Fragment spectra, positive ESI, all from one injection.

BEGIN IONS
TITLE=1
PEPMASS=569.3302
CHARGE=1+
129.1024 3
143.1181 3
155.0817 4
171.0766 11 C7H11N2O3+
183.1494 4 C10H19N2O+
229.1550 99 C11H21N2O3+
230.1586 6
268.1295 5 C12H18N3O4+
286.1403 5 C12H20N3O5+
286.1765 11 C13H24N3O4+
353.2188 9 C17H29N4O4+
381.2135 5 C18H29N4O5+ (C8H16N2O3 lost)
399.2244 100 C18H31N4O6+ (C8H14N2O2 lost)
400.2276 15
410.2767 3
END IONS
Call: Likely formula C26H44N6O8 ([M+H]+, ion C26H45N6O8+). tR 159 s.

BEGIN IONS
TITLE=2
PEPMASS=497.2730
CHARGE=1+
110.0715 88 C5H8N3+
116.0708 20 C5H10NO2+
120.0809 33
129.0660 16 C5H9N2O2+
129.1024 42
136.0760 17 C8H10NO+
156.0768 24 C6H10N3O2+
169.1339 17 C9H17N2O+
197.1286 25 C10H17N2O2+
201.1237 12 C9H17N2O3+
211.1445 13 C11H19N2O2+
229.1551 16 C11H21N2O3+
251.1508 37 C12H19N4O2+
269.1613 100 C12H21N4O3+
296.1974 11 C15H26N3O3+
298.1771 20 C14H24N3O4+ (C8H13N3O3 lost)
338.1824 15 C15H24N5O4+ (C7H13NO3 lost)
366.1779 28 C16H24N5O5+ (C6H13NO2 lost)
382.2450 17 C18H32N5O4+ (C4H5NO3 lost)
397.2463 15
399.2359 12 C17H31N6O5+ (C5H6O2 lost)
497.2734 50 precursor
END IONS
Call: Likely formula C22H36N6O7 ([M+H]+, ion C22H37N6O7+). Likely class: Polypeptides. tR 160 s.

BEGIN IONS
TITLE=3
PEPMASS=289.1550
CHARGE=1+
110.0713 6
116.0706 5 C5H10NO2+ (C11H11NO lost)
120.0810 22
123.0916 3
129.1023 13
130.0652 4
130.0866 7 C6H12NO2+ (C10H9NO lost)
132.1019 8 C6H14NO2+ (C10H7NO lost)
141.0158 3
144.1019 3
156.1018 4 C8H14NO2+ (C8H7NO lost)
169.0858 7 C9H13O3+ (C7H8N2 lost)
175.1190 4
192.1020 3
198.1127 3
225.1389 4
243.1495 23 C15H19N2O+ (CH2O2 lost)
251.1504 3
271.1075 5
271.1443 100 C16H19N2O2+ (H2O lost)
272.1476 9
289.1547 64 precursor
END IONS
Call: Likely formula C16H20N2O3 ([M+H]+, ion C16H21N2O3+). tR 163 s.
Candidates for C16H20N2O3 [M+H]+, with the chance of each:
Indole-3-acetyl-L-leucine, CC(C)CC(NC(=O)Cc1c[nH]c2ccccc12)C(=O)O: 0.07
Indole-3-acetyl-L-isoleucine, CCC(C)C(NC(=O)Cc1c[nH]c2ccccc12)C(=O)O: 0.06
not listed: 0.87

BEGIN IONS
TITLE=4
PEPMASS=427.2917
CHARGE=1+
104.0530 9
110.0715 11 C5H8N3+
116.0707 50 C5H10NO2+
120.0809 25
129.1024 24
136.0759 13 C8H10NO+
166.0865 12 C9H12NO2+
169.1337 26 C9H17N2O+
171.1494 33 C9H19N2O+
183.1492 17 C10H19N2O+
185.1650 17 C10H21N2O+
197.1286 36 C10H17N2O2+
199.1443 100 C10H19N2O2+
211.1443 24 C11H19N2O2+
213.1600 26 C11H21N2O2+
215.1394 52 C10H19N2O3+
229.1551 48 C11H21N2O3+ (C10H18N2O2 lost)
231.1708 8 C11H23N2O3+ (C10H16N2O2 lost)
233.1288 17 C13H17N2O2+ (C8H22N2O3 lost)
312.2287 10 C16H30N3O3+ (C5H9NO2 lost)
328.2239 20 C16H30N3O4+ (C5H9NO lost)
427.2922 7 precursor
END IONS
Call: Likely formula C21H38N4O5 ([M+H]+, ion C21H39N4O5+). tR 165 s.

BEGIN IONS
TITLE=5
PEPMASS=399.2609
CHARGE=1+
116.0708 34 C5H10NO2+
120.0809 9
127.0867 16 C6H11N2O+
129.1023 9
132.1021 15 C6H14NO2+
136.0758 7 C8H10NO+
155.0817 34 C7H11N2O2+
169.1337 100 C9H17N2O+
170.1370 7
171.1130 17 C8H15N2O2+
183.1494 13 C10H19N2O+
197.1287 68 C10H17N2O2+
198.1318 5
203.1392 11 C9H19N2O3+ (C10H16N2O2 lost)
207.1129 7 C11H15N2O2+ (C8H20N2O3 lost)
211.1444 7 C11H19N2O2+ (C8H16N2O3 lost)
225.1027 8
229.1550 70 C11H21N2O3+ (C8H14N2O2 lost)
240.1344 5 C11H18N3O3+ (C8H17NO2 lost)
268.1659 40 C13H22N3O3+ (C6H13NO2 lost)
286.1764 15 C13H24N3O4+ (C6H11NO lost)
399.2603 11 precursor
END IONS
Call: Likely formula C19H34N4O5 ([M+H]+, ion C19H35N4O5+). tR 165 s.

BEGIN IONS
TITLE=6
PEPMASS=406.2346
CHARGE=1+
100.1122 8 C6H14N+
116.0707 8 C5H10NO2+
120.0809 14
127.0866 6 C6H11N2O+
129.1023 19
132.1019 7 C6H14NO2+
136.0759 7 C8H10NO+
141.1024 27 C7H13N2O+
166.0865 5 C9H12NO2+
169.1702 45 C10H21N2+
182.0815 7 C9H12NO3+
187.1079 45 C8H15N2O3+
197.1650 100 C11H21N2O+
211.1078 5 C10H15N2O3+ (C11H17NO2 lost)
213.1232 8 C10H17N2O3+ (C11H15NO2 lost)
225.1600 29 C12H21N2O2+ (C9H11NO3 lost)
226.1187 11 C10H16N3O3+ (C11H16O2 lost)
275.1039 6 C14H15N2O4+ (C7H17NO lost)
279.1343 9 C14H19N2O4+ (C7H13NO lost)
293.1494 5 C15H21N2O4+ (C6H11NO lost)
340.1871 7 C16H26N3O5+ (C5H6 lost)
357.2137 22
END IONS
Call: Likely formula C21H31N3O5 ([M+H]+, ion C21H32N3O5+). tR 165 s.

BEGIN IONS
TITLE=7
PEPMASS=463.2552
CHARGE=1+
110.0715 11 C5H8N3+
116.0707 20 C5H10NO2+
120.0809 40
129.1024 23
136.0758 13 C8H10NO+
156.0770 6 C6H10N3O2+
166.0867 7 C9H12NO2+
169.1338 7 C9H17N2O+
173.1287 29 C8H17N2O2+
175.1194 5 C6H15N4O2+
183.1128 6 C9H15N2O2+
183.1496 5 C10H19N2O+
199.1080 9 C9H15N2O3+
201.1236 30 C9H17N2O3+
211.1443 6 C11H19N2O2+
215.1398 6 C10H19N2O3+
229.1552 29 C11H21N2O3+
230.1588 17
263.1394 100 C14H19N2O3+
264.1428 8
348.1900 11
349.1932 21
END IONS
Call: Likely formula C23H34N4O6 ([M+H]+, ion C23H35N4O6+). tR 167 s.

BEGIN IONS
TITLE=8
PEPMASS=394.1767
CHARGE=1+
120.0809 11
136.0758 11 C8H10NO+
158.0967 100 C11H12N+
159.1000 7
166.0865 9 C9H12NO2+
168.0811 8 C12H10N+
170.0966 13 C12H12N+
182.0815 9 C9H12NO3+
183.1131 6 C9H15N2O2+
184.0759 11 C12H10NO+
185.1075 17 C12H13N2+
185.1650 19
196.0758 8 C13H10NO+ (C9H14N2O3 lost)
200.1395 7
201.1234 9 C9H17N2O3+ (C13H7NO lost)
229.1185 7 C10H17N2O4+ (C12H7N lost)
235.1444 10 C13H19N2O2+ (C9H5NO2 lost)
263.1392 26 C14H19N2O3+ (C8H5NO lost)
313.1036 25
331.1142 8
377.1503 11 C22H21N2O4+ (NH3 lost)
394.1759 7 precursor
END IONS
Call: Likely formula C22H23N3O4 ([M+H]+, ion C22H24N3O4+). tR 169 s.
Candidates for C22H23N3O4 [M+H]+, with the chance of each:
CC1NC(C(=O)NC(Cc2ccc(O)cc2)C(=O)O)Cc2c1[nH]c1ccccc21 (in silico): 0.16
not listed: 0.84

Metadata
Species: Bacillus sp. OK077
Acquired on: Q Exactive
Preparation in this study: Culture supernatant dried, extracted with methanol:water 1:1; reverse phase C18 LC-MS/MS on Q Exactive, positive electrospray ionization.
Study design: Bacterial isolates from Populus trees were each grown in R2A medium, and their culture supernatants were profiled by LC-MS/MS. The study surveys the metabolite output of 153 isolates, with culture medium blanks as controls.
Run details: method: C18 reverse phase, positive mode, Q Exactive; medium: R2A; strain: Bacillus sp. OK077; material: culture supernatant; extract: methanol-water (1:1)
Data set: Populus trees 153 microbial isolates
Repository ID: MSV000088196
